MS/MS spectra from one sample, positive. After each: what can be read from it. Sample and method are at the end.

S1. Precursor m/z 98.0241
52.0190 (344)
53.0393 (366)
55.0186 (889) = C3H3O+ loss of HNCO
55.0550 (1929)
56.0376 (461)
56.0502 (390)
56.0583 (836)
70.0295 (2107) = C3H4NO+ loss of CO
70.0375 (372)
70.0657 (4109)
71.0168 (437)
80.0136 (10000) = C4H2NO+ loss of H2O
80.0501 (382)
81.0340 (318)
98.0240 (4521) = C4H4NO2+ (precursor)
Result: Composition C4H4NO2+; not identified further. Confidence 1.00. Eluted at 12 s.

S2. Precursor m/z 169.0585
55.0299 (1068) = C2H3N2+ loss of C3H7NaO3
67.0549 (965) = C5H7+ loss of H3N2NaO3
70.0405 (1391)
71.0498 (510) = C4H7O+ loss of CH3N2NaO2
79.0548 (586)
81.0705 (1238)
95.0861 (898)
96.0196 (598)
98.0352 (1538)
99.0194 (521) = C3H3N2O2+ loss of C2H7NaO
105.0703 (599)
109.0288 (403)
109.1015 (601)
123.0807 (845)
123.1168 (457)
124.0141 (395)
124.0376 (882) = C4H7NNaO2+ loss of CH3NO
126.0299 (7689)
132.9698 (438)
141.0407 (5913)
144.0405 (607)
150.9354 (1062)
151.0478 (10000) = C5H8N2NaO2+ loss of H2O
152.0092 (2252)
152.0317 (4143) = C5H7NNaO3+ loss of NH3
169.0568 (1546)
Result: C5H10N2NaO3+; most likely C5H10N2O3 as [M+Na]+. No structure assigned. Class: Carboxylic acids and derivatives. Confidence 0.96. Eluted at 21 s.
Possible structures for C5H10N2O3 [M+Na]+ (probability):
43% Glutamine, NC(=O)CCC(N)C(=O)O
57% something else

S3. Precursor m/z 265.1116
80.9484 (3518)
81.0452 (1098) = C4H5N2+ loss of C8H12N2OS
84.9602 (347)
98.9757 (2322)
116.9861 (1077)
118.0865 (641)
122.0714 (10000) = C6H8N3+ loss of C6H9NOS
144.0478 (2683) = C6H10NOS+ loss of C6H7N3
144.9808 (724)
158.9965 (1166)
162.9913 (615)
177.0064 (477)
205.0015 (457)
265.1086 (432)
Result: Composition C12H17N4OS+; not identified further. Class: Diazines. Confidence 0.99. Eluted at 22 s.

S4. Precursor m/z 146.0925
56.0503 (799) = C3H6N+ loss of C2H6N2O2
60.0563 (1906)
60.0815 (808) = C3H10N+ loss of C2H2N2O2
69.0341 (535) = C4H5O+ loss of CH7N3O
82.0654 (421)
86.0605 (6558) = C4H8NO+ loss of CH4N2O
87.0445 (10000) = C4H7O2+ loss of CH5N3
100.0219 (663)
100.0762 (818)
100.1125 (847)
102.0553 (1035) = C4H8NO2+ loss of CH4N2
104.0710 (1737) = C4H10NO2+ loss of CH2N2
111.0555 (1144) = C5H7N2O+ loss of H2O + NH3
118.0652 (595)
128.0820 (1229) = C5H10N3O+ loss of H2O
146.0924 (8706) = C5H12N3O2+ (precursor)
Result: C5H12N3O2+; most likely C5H11N3O2 as [M+H]+. No structure assigned. Class: Carboxylic acids and derivatives. Confidence 0.99. Eluted at 26 s.
Possible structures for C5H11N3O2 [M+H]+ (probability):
30% 4-guanidinobutanoic acid, NC(N)=NCCCC(=O)O
18% 4-(hydrazinylmethylideneamino)butanoic acid, NN=CNCCCC(=O)O
52% something else

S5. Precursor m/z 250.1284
55.0550 (553) = C4H7+ loss of C6H13NO6
60.0816 (1068) = C3H10N+ loss of C7H10O6
69.0341 (605) = C4H5O+ loss of C6H15NO5
72.0814 (2280) = C4H10N+ loss of C6H10O6
80.9484 (2981)
84.0447 (762) = C4H6NO+ loss of C6H14O5
84.0813 (2000) = C5H10N+ loss of C5H10O6
85.0289 (8462) = C4H5O2+ loss of C6H15NO4
86.0322 (2593)
87.0326 (3535)
87.0445 (535) = C4H7O2+ loss of C6H13NO4
90.9481 (660)
103.0393 (855) = C4H7O3+ loss of C6H13NO3
104.0425 (458)
105.0435 (611)
114.0917 (762) = C6H12NO+ loss of C4H8O5
131.0579 (1412)
134.0327 (2800)
147.9565 (467)
150.0914 (800) = C9H12NO+ loss of CH8O5
168.1019 (3079) = C9H14NO2+ loss of CH6O4
177.9674 (536)
186.0222 (1283)
186.1126 (8398) = C9H16NO3+ loss of CH2O2 + H2O
191.0811 (879)
204.0322 (633)
204.0810 (445)
204.1230 (2637) = C9H18NO4+ loss of CH2O2
214.1073 (4856) = C10H16NO4+ loss of 2 H2O
232.0766 (1079)
232.1178 (10000) = C10H18NO5+ loss of H2O
250.1283 (1032) = C10H20NO6+ (precursor)
Result: Level 3: CAR 3:0;O2 | C10H19NO6 | [M+H]+. Only the carbons, unsaturation and extra oxygens of the chain are known. Eluted at 26 s.

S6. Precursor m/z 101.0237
55.0186 (6470) = C3H3O+ loss of CH2O2
55.0550 (3574)
56.0502 (427)
57.0455 (381)
59.0499 (1198)
59.0611 (1759)
73.0290 (10000) = C3H5O2+ loss of CO
83.0248 (405)
83.0496 (1170)
84.0448 (727)
89.0025 (859)
91.0395 (457)
98.0077 (389)
101.0239 (2529) = C4H5O3+ (precursor)
Result: Composition C4H5O3+; not identified further. Confidence 1.00. Eluted at 30 s.
Possible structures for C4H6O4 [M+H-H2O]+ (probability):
30% Succinic acid, O=C(O)CCC(=O)O
6% Methylmalonic acid, CC(C(=O)O)C(=O)O
64% something else

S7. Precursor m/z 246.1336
55.9350 (430)
68.0500 (346)
69.0341 (345)
69.0705 (334)
72.0812 (344)
73.0290 (318)
81.0340 (373)
84.0450 (533) = C4H6NO+ loss of C7H14O4
84.0813 (1000) = C5H10N+ loss of C6H10O5
85.0289 (1057) = C4H5O2+ loss of C7H15NO3
86.0605 (357)
86.0969 (3210) = C5H12N+ loss of C6H8O5
87.0320 (3718)
87.1006 (456)
88.0398 (751) = C3H6NO2+ loss of C8H14O3
90.9480 (305)
98.0969 (699) = C6H12N+ loss of C5H8O5
99.0446 (851) = C5H7O2+ loss of C6H13NO3
108.0448 (729) = C6H6NO+ loss of C5H14O4
126.0550 (500) = C6H8NO2+ loss of C5H12O3
128.1076 (509) = C7H14NO+ loss of C4H6O4
131.0579 (2769)
132.0657 (770) = C5H10NO3+ loss of C6H10O2
133.0694 (599)
144.0657 (330)
154.0500 (497)
164.1072 (503) = C10H14NO+ loss of CH6O4
182.1177 (3374) = C10H16NO2+ loss of CH2O2 + H2O
190.0708 (494) = C7H12NO5+ loss of C4H8
200.1283 (10000) = C10H18NO3+ loss of CH2O2
202.9633 (340)
210.1123 (627) = C11H16NO3+ loss of 2 H2O
218.1386 (1593) = C10H20NO4+ loss of CO
228.1230 (7017) = C11H18NO4+ loss of H2O
246.1330 (6514) = C11H20NO5+ (precursor)
Result: Composition C11H20NO5+; not identified further. Class: Carboxylic acids and derivatives. Confidence 1.00. Eluted at 33 s.

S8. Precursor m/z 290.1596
55.9351 (670)
56.9654 (446)
60.0815 (977) = C3H10N+
71.0498 (451) = C4H7O+
84.9602 (944)
85.0289 (9697) = C4H5O2+
90.9481 (523)
101.0601 (1714) = C5H9O2+ loss of C8H15NO4
111.0440 (3105) = C6H7O2+ loss of C7H17NO4
113.9635 (494)
115.9644 (569)
129.0547 (974) = C6H9O3+ loss of C7H15NO3
164.0666 (487)
174.0218 (536)
176.0582 (424)
194.9437 (522)
213.0757 (606) = C10H13O5+ loss of C3H11NO
215.2190 (399)
220.9609 (466)
231.0860 (732) = C10H15O6+ loss of C3H9N
290.1594 (10000) = C13H24NO6+ (precursor)
Result: [M+H]+ of CAR 6:1;O2, C13H23NO6 (rule-based lipid annotation). Eluted at 45 s.

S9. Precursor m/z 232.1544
60.0815 (751) = C3H10N+ loss of C8H12O4
85.0289 (10000) = C4H5O2+ loss of C7H17NO2
173.0808 (1134) = C8H13O4+ loss of C3H9N
232.1541 (3323) = C11H22NO4+ (precursor)
Result: Composition C11H22NO4+; not identified further. Class: Fatty Acyls. Confidence 1.00. Eluted at 52 s.

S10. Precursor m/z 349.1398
57.0343 (865)
69.0341 (960)
85.0290 (2600) = C4H5O2+
97.0287 (742)
118.0653 (3994) = C8H8N+
129.0698 (1200) = C10H9+
130.0652 (6074) = C9H8N+
131.0342 (753)
132.0809 (2156) = C9H10N+
144.0808 (7520) = C10H10N+
146.0601 (10000) = C9H8NO+
156.0808 (8096) = C11H10N+ loss of C6H11NO6
160.0753 (946) = C10H10NO+ loss of C7H11NO5
168.0809 (3499) = C12H10N+ loss of C5H11NO6
170.0600 (3301) = C11H8NO+ loss of C6H13NO5
172.0606 (791) = C7H10NO4+ loss of C10H11NO2
180.0808 (823) = C13H10N+ loss of C4H11NO6
182.0598 (1462) = C12H8NO+ loss of C5H13NO5
183.0922 (2559) = C12H11N2+ loss of C5H10O6
184.0758 (1954) = C12H10NO+ loss of C5H11NO5
186.0917 (670) = C12H12NO+ loss of C5H9NO5
188.0707 (6597) = C11H10NO2+ loss of C6H11NO4
202.0862 (2542) = C12H12NO2+ loss of C5H9NO4
218.0663 (1312) = C8H12NO6+ loss of C9H9N
229.0970 (9092) = C13H13N2O2+ loss of C4H8O4
230.0813 (1022) = C13H12NO3+ loss of C4H9NO3
240.1016 (884) = C15H14NO2+ loss of C2H7NO4
254.0808 (687)
258.1122 (2976) = C15H16NO3+ loss of C2H5NO3
271.1078 (1064)
276.1225 (4060) = C15H18NO4+ loss of C2H3NO2
303.1322 (886)
314.1029 (944) = C17H16NO5+ loss of H2O + NH3
331.1292 (2310)
332.1128 (6499) = C17H18NO6+ loss of NH3
349.1398 (7363) = C17H21N2O6+ (precursor)
Result: Level 3: related to the [M+H]+ ion of 1-beta-D-Glucopyranosyl-L-tryptophan, NC(Cc1cn(C2OC(CO)C(O)C(O)C2O)c2ccccc12)C(=O)O, with -H2O (-18.0106 Da). That gives C17H21N2O6+. Most simply water lost: an anhydro form, or an in-source dehydration ion of the same compound, position undetermined. Treat the relationship as a lead only. Eluted at 71 s.

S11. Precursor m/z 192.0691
55.9352 (571)
56.0502 (5503) = C3H6N+ loss of C4H8O3S
61.0113 (3550) = C2H5S+ loss of C5H9NO3
68.0501 (572) = C4H6N+ loss of C3H8O3S
74.0606 (385) = C3H8NO+ loss of C4H6O2S
87.0268 (376) = C4H7S+ loss of C3H7NO3
90.9482 (624)
98.0605 (7075) = C5H8NO+ loss of C2H6O2S
102.0552 (975) = C4H8NO2+ loss of C3H6OS
104.0532 (10000) = C4H10NS+ loss of C3H4O3
105.0705 (865)
116.9659 (552)
117.9663 (516)
123.9649 (423)
128.1072 (508)
132.9584 (485)
133.0318 (3274) = C5H9O2S+ loss of C2H5NO
133.0649 (1123)
133.9658 (381)
140.9822 (538)
141.0253 (401)
144.0655 (8003) = C6H10NO3+ loss of CH4S
146.0629 (1921) = C6H12NOS+ loss of CH2O2
150.0582 (4463) = C5H12NO2S+ loss of C2H2O
151.9760 (819)
159.0677 (423)
164.0164 (659)
168.9778 (1373)
Result: [M+H]+, C7H13NO3S, CSCCC(N=C(C)O)C(=O)O, N-acetyl-dl-methionine [level 2] The spectrum does not separate it from CCCC(=O)NC(CS)C(=O)O. Class: Organic acids and derivatives > Carboxylic acids and derivatives. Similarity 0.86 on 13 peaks. Eluted at 88 s.

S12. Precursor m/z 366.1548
134.0604 (406) = C8H8NO+
148.0756 (1246) = C9H10NO+
160.0759 (465) = C10H10NO+
174.0904 (360)
175.0981 (458)
190.1227 (10000) = C12H16NO+ loss of C6H8O6
366.1547 (2693) = C18H24NO7+ (precursor)
Result: C18H24NO7+; most likely C18H23NO7 as [M+H]+. No structure assigned. Confidence 0.92. Eluted at 141 s.

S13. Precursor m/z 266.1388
61.0114 (1603)
84.9603 (316)
85.0289 (10000) = C4H5O2+ loss of C10H15NO2
105.0339 (696) = C7H5O+ loss of C7H15NO3
178.0115 (332)
207.0650 (1610) = C11H11O4+ loss of C3H9N
266.1379 (3638) = C14H20NO4+ (precursor)
Result: Composition C14H20NO4+; not identified further. Confidence 1.00. Eluted at 155 s.

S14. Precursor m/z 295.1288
67.0548 (1175) = C5H7+
74.0243 (325)
80.0499 (1427) = C5H6N+
82.0656 (2170) = C5H8N+
84.0813 (6841) = C5H10N+
94.0656 (3367) = C6H8N+
96.0811 (891) = C6H10N+ loss of C8H9NO5
98.0968 (734) = C6H12N+ loss of C8H7NO5
106.0657 (307)
108.0446 (424) = C6H6NO+ loss of C8H13NO4
120.0808 (2101) = C8H10N+ loss of C6H9NO5
130.0867 (779) = C6H12NO2+ loss of C8H7NO3
133.0889 (762)
134.0966 (5679) = C9H12N+ loss of C5H7NO5
136.1118 (307)
138.0552 (2130) = C7H8NO2+ loss of C7H11NO3
146.0966 (4167) = C10H12N+ loss of C4H7NO5
148.1121 (10000) = C10H14N+ loss of C4H5NO5
163.1234 (2186) = C10H15N2+ loss of C4H4O5
164.1070 (375)
165.1387 (742) = C10H17N2+ loss of C4H2O5
178.0863 (699) = C10H12NO2+ loss of C4H7NO3
192.1020 (4902) = C11H14NO2+ loss of C3H5NO3
235.1073 (884)
249.1229 (328)
251.1388 (2830) = C13H19N2O3+ loss of CO2
295.1295 (378) = C14H19N2O5+ (precursor)
Result: Ion formula probably C14H19N2O5+. Class: Carboxylic acids and derivatives. Confidence 0.69. Eluted at 173 s.

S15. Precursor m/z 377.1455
57.0342 (767) = C3H5O+
61.0291 (239) = C2H5O2+
69.0341 (836) = C4H5O+
71.0134 (193)
81.0338 (193) = C5H5O+
89.0604 (491)
99.0442 (420) = C5H7O2+
172.0868 (2079) = C10H10N3+
198.0654 (208)
200.0815 (238)
216.0767 (1428) = C11H10N3O2+ loss of C6H11NO4
243.0874 (5835)
377.1447 (10000) = C17H21N4O6+ (precursor)
Result: [M+H]+, C17H20N4O6, n1(CC(O)C(O)C(O)CO)c2nc(=O)[nH]c(=O)c-2nc2cc(C)c(C)cc21, Riboflavin [level 2]. Class: Organoheterocyclic compounds / Pteridines and derivatives. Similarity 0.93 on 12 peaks. Eluted at 180 s.

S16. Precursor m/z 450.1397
73.0290 (455) = C3H5O2+
85.0290 (1208) = C4H5O2+
95.0495 (927) = C6H7O+
107.0494 (985) = C7H7O+
113.0236 (417) = C5H5O3+
123.0443 (3208) = C7H7O2+
135.0441 (620) = C8H7O2+
141.0182 (529) = C6H5O4+
163.0391 (1902) = C9H7O3+
257.0806 (10000) = C15H13O4+ loss of C6H11NO6
Result: C21H24NO10+; most likely C21H20O10 as [M+NH4]+. No structure assigned. Class: Isoflavonoids. Confidence 1.00. Eluted at 211 s.
Possible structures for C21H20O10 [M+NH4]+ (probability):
18% O=C1c2ccc(O)cc2OCC1c1ccc(OC2OC(C(=O)O)C(O)C(O)C2O)cc1 (in silico)
11% Dihydrodaidzein 7-O-glucuronide, O=C1c2ccc(OC3OC(C(=O)O)C(O)C(O)C3O)cc2OCC1c1ccc(O)cc1
71% something else

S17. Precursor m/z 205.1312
55.9351 (931)
72.9378 (263)
73.0290 (257)
88.9688 (201)
90.9481 (376)
113.9639 (221)
128.9509 (1506)
131.9745 (211)
135.9453 (307)
146.9612 (711)
153.9561 (184)
163.9401 (341)
176.9720 (1390)
178.1203 (5283) = C9H17NNaO+ loss of HCN
194.9828 (287)
205.1312 (10000) = C10H18N2NaO+ (precursor)
Result: C10H18N2NaO+; most likely C10H18N2O as [M+Na]+. No structure assigned. Another ion of the same compound would help confirm this. Confidence 0.91. Eluted at 244 s.

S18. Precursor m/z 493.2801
87.9011 (328)
107.0495 (2007) = C7H7O+
135.0805 (9878) = C9H11O+
173.0958 (377)
209.1173 (10000) = C12H17O3+
222.1335 (341)
325.2010 (614) = C18H29O5+ loss of C9H12O3
437.0615 (363)
Result: C27H41O8+; most likely C27H40O8 as [M+H]+. No structure assigned. Class: Benzene and substituted derivatives. Confidence 0.99. Eluted at 300 s.

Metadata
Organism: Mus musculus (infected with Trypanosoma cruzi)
Instrument: Q Exactive
Treatment: benznidazole
Health: acute Chagas disease
Latitude and longitude as deposited: 35.19 N, 97.44 W
Material: blood plasma
Method: polar C18, positive mode, Q Exactive
Extract: methanol (100%)
Data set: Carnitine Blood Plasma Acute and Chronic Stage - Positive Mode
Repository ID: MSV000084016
